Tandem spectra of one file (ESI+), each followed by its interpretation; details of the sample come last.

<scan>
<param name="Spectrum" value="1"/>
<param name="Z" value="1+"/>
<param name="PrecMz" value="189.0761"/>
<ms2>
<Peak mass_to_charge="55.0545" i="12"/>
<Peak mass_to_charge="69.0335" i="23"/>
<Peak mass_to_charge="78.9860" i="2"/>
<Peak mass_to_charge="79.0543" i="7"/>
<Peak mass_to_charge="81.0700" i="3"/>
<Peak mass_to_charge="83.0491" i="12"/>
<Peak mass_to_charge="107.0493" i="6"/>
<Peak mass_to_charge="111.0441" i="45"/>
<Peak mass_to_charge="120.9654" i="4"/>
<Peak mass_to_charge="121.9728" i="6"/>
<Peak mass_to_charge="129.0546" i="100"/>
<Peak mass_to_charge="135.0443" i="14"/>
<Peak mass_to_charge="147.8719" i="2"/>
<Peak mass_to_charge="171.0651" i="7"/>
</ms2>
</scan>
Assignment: Ion formula C8H13O5+; adduct and structure open. Estimated probability 1.00. Eluted at 3.2 min.

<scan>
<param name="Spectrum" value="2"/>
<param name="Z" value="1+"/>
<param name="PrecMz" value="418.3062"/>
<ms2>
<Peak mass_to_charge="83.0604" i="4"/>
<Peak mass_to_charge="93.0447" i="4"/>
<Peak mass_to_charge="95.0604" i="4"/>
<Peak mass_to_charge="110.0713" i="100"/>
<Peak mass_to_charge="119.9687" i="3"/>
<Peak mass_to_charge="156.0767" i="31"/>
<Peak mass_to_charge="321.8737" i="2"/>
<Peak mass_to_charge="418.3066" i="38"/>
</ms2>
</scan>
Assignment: Likely formula C24H39N3O3 ([M+H]+, ion C24H40N3O3+). Likely class: Carboxylic acids and derivatives. Estimated probability 0.99. Eluted at 6.6 min.

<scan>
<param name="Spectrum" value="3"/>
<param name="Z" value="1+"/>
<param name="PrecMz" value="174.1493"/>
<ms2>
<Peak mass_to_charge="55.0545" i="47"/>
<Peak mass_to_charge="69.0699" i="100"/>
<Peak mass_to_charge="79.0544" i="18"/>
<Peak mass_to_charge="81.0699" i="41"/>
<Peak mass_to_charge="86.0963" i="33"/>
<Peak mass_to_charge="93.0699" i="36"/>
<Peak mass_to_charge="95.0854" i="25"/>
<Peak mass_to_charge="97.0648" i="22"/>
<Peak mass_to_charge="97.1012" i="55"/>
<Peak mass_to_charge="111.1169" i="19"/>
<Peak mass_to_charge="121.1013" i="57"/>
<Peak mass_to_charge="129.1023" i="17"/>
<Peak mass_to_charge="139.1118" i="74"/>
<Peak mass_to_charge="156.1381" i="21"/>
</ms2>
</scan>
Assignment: Level 3: related to the [M+H]+ ion of Allyl hexanoate, C=CCOC(=O)CCCCC, with +H3N (+17.0265 Da). Ion formula C9H20NO2+. Suggests ammonia added, most simply the ammonium adduct of the same compound. Treat the relationship as a lead only. Eluted at 4.1 min.

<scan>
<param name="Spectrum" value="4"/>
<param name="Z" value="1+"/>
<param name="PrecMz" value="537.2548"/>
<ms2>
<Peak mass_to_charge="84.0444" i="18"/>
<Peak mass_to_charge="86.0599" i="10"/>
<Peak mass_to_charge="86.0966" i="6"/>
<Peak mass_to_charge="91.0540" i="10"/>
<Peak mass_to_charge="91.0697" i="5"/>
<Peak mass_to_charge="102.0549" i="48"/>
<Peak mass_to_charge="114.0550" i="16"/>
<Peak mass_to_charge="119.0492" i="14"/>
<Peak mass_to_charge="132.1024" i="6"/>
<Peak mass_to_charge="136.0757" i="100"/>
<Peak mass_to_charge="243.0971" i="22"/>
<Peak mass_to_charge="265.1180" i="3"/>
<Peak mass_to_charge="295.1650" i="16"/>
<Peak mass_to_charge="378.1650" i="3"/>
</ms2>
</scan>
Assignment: Likely formula C25H36N4O9 ([M+H]+, ion C25H37N4O9+). Likely class: Polypeptides. Estimated probability 1.00. Eluted at 4.5 min.

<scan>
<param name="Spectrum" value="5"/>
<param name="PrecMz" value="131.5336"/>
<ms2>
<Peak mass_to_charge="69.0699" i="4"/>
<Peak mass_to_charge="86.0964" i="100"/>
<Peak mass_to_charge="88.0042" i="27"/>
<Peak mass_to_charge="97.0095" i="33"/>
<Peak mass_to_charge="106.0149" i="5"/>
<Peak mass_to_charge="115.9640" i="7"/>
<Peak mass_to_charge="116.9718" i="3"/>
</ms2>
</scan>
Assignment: Unknown. Eluted at 6.6 min.

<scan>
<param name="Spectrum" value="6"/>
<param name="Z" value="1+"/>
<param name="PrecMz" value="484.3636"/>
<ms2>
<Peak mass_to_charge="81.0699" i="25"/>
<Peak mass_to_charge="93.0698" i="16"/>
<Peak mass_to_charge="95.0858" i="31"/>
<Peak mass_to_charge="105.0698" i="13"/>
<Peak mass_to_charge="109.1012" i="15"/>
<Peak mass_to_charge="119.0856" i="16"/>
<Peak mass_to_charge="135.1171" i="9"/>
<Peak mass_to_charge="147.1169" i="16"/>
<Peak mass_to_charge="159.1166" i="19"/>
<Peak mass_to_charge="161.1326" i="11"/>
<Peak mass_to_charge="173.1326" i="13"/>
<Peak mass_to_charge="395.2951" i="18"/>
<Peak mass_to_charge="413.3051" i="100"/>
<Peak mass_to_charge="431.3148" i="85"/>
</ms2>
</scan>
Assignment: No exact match. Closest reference: trihydroxycholestanoic acid, CC(CCCC(C)C1CCC2C3C(O)CC4CC(O)CCC4(C)C3CC(O)C12C)C(=O)O ([M+NH4]+ 468.3684), shifted by +15.9949 (+O). Ion C27H50NO6+, neutral C27H46O6. Likely change: an extra oxygen (hydroxylated or oxidized form). The formula is firmer than the structure. Eluted at 5.7 min.

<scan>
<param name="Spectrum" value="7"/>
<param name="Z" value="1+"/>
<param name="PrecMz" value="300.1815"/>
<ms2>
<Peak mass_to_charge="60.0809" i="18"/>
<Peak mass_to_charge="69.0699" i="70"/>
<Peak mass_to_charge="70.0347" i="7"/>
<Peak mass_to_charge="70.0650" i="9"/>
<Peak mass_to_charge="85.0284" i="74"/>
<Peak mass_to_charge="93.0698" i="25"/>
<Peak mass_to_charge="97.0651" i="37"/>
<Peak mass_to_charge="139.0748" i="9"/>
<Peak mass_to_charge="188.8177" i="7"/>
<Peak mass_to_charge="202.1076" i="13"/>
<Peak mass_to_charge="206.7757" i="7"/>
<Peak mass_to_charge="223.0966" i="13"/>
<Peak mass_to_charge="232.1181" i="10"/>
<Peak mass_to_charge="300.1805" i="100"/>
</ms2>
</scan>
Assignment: Fragments are those of a acylcarnitine. Mass fits CAR 8:2;O, C15H25NO5, as [M+H]+. Eluted at 3.8 min.

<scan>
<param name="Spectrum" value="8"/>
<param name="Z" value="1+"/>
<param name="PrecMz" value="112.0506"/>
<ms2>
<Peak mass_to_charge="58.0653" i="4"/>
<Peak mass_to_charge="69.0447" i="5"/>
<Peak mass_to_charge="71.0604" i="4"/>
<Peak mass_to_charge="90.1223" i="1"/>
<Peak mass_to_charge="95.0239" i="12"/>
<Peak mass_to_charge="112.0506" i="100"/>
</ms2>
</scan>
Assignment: Likely formula C4H5N3O ([M+H]+, ion C4H6N3O+). Estimated probability 0.96. Eluted at 9.0 min.
Candidates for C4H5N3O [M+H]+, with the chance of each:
44% Cytosine, N=c1ccnc(O)[nH]1
5% Imexon, NC1=NC(=O)N2CC12
51% none of these

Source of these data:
Organism or sample type: Mus musculus
Instrument: Q Exactive
Study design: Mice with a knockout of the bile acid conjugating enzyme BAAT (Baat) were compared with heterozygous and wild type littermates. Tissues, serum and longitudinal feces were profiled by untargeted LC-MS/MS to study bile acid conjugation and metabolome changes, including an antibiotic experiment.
Sample metadata: material: liver; extract: 70% methanol
Title: BAAT knockout mouse metabolome
Tags: Mouse, bile acid, BAAT
Repository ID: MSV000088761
